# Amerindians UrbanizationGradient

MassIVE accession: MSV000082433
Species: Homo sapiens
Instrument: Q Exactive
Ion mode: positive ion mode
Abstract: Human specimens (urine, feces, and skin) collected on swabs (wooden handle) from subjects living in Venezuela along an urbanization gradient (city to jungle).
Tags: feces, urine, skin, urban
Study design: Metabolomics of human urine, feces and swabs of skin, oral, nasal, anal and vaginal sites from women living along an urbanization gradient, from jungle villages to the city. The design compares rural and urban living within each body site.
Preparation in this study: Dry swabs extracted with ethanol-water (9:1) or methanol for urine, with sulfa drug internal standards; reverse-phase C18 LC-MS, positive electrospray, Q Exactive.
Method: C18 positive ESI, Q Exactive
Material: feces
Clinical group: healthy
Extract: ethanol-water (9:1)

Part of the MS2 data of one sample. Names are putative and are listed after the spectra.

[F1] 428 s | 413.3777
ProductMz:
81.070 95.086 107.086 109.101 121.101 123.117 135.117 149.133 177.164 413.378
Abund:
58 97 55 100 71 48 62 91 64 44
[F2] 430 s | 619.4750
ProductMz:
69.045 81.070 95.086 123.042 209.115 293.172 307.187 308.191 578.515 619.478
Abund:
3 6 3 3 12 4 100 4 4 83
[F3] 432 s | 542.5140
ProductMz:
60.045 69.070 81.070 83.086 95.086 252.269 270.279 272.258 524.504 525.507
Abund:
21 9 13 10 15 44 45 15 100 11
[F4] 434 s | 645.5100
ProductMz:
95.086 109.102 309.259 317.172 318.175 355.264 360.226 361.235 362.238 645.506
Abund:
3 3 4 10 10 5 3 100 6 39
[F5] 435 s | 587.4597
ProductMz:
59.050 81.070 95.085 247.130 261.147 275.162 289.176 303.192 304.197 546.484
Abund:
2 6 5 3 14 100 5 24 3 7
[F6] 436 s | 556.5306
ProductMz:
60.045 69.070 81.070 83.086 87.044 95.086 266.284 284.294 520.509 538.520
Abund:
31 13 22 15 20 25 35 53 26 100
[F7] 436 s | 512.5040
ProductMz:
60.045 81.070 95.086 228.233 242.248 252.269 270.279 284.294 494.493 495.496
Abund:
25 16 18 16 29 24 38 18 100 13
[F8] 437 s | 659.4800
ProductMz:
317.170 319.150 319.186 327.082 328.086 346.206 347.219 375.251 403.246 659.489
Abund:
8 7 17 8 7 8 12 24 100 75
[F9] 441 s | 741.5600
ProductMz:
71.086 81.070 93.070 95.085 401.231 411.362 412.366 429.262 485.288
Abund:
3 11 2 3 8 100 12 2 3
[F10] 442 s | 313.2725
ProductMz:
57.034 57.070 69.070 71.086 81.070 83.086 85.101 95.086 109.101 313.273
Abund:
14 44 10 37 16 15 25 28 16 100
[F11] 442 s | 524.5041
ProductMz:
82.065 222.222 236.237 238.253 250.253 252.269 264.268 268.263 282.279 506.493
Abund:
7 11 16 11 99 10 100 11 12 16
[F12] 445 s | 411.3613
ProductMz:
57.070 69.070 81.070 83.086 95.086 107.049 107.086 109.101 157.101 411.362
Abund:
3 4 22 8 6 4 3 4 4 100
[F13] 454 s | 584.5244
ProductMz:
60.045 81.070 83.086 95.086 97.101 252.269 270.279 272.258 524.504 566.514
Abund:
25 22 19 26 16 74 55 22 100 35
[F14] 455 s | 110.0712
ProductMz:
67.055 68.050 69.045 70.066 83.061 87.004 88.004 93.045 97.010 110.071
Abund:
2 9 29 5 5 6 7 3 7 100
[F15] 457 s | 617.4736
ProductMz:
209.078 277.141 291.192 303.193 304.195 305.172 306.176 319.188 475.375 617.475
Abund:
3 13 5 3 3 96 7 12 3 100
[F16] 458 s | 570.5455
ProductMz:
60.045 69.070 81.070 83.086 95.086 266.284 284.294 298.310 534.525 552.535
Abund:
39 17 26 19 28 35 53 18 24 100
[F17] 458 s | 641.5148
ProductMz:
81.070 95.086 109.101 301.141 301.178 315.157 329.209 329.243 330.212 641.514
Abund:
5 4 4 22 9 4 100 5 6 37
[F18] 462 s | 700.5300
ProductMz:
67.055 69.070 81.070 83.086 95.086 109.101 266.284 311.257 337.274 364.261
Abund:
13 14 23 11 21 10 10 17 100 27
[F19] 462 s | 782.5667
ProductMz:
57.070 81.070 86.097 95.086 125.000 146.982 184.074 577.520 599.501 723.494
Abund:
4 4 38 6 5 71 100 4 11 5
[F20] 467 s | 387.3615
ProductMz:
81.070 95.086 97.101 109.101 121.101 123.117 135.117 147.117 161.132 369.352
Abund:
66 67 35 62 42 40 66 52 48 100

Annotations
F1 (413.3777): Fragments: 177.164 C13H21+, 149.133 C11H17+, 109.101 C8H13+, 95.086 C7H11+. C29H49O+; most likely C29H48O as [M+H]+. No structure assigned. Likely class: Steroids and steroid derivatives.
F2 (619.4750): Not annotated.
F3 (542.5140): Fragment formulas: 524.504 C33H66NO3+, 270.279 C17H36NO+. C33H68NO4+; most likely C33H67NO4 as [M+H]+. No structure assigned. Likely class: Sphingolipids.
F4 (645.5100): Not annotated.
F5 (587.4597): Not annotated.
F6 (556.5306): C34H70NO4+; most likely C34H69NO4 as [M+H]+. No structure assigned. Likely class: Sphingolipids.
F7 (512.5040): Fragments: 494.493 C32H64NO2+, 270.279 C17H36NO+, 252.269 C17H34N+, 242.248 C15H32NO+, 95.086 C7H11+, 60.045 C2H6NO+. C32H66NO3+; most likely C32H65NO3 as [M+H]+. No structure assigned. Likely class: Sphingolipids.
F8 (659.4800): Unknown.
F9 (741.5600): No confident match or formula.
F10 (313.2725): Ion formula C19H37O3+; adduct and structure open.
F11 (524.5041): Assigned ions: 264.268 C18H34N+, 250.253 C17H32N+. Lipid: Cer 33:1;O2 (C33H65NO3, [M+H]+).
F12 (411.3613): Ion formula C29H47O+; adduct and structure open. Likely class: Steroids and steroid derivatives.
F13 (584.5244): C35H70NO5+; most likely C35H69NO5 as [M+H]+. No structure assigned.
F14 (110.0712): Ion formula C5H8N3+; adduct and structure open.
F15 (617.4736): No annotation.
F16 (570.5455): Assigned ions: 552.535 C35H70NO3+, 284.294 C18H38NO+, 266.284 C18H36N+, 60.045 C2H6NO+. C35H72NO4+; most likely C35H71NO4 as [M+H]+. No structure assigned. Likely class: Sphingolipids.
F17 (641.5148): Not annotated.
F18 (700.5300): Ion formula C39H75NO7P+; adduct and structure open. Likely class: Glycerophospholipids.
F19 (782.5667): Ion formula C42H82NNaO8P+; adduct and structure open. Likely class: Glycerophospholipids.
F20 (387.3615): Fragments: 369.352 C27H45+, 95.086 C7H11+, 81.070 C6H9+. C27H47O+; most likely C27H46O as [M+H]+. No structure assigned. Likely class: Steroids and steroid derivatives.
Chance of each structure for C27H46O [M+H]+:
  15% Cholestan-3-One, CC(C)CCCC(C)C1CCC2C3CCC4CC(=O)CCC4(C)C3CCC12C
  5% CC(C)CCCC(C)C1CCC2C3CCC4CC(O)CCC45CC35CCC12C
  80% not listed
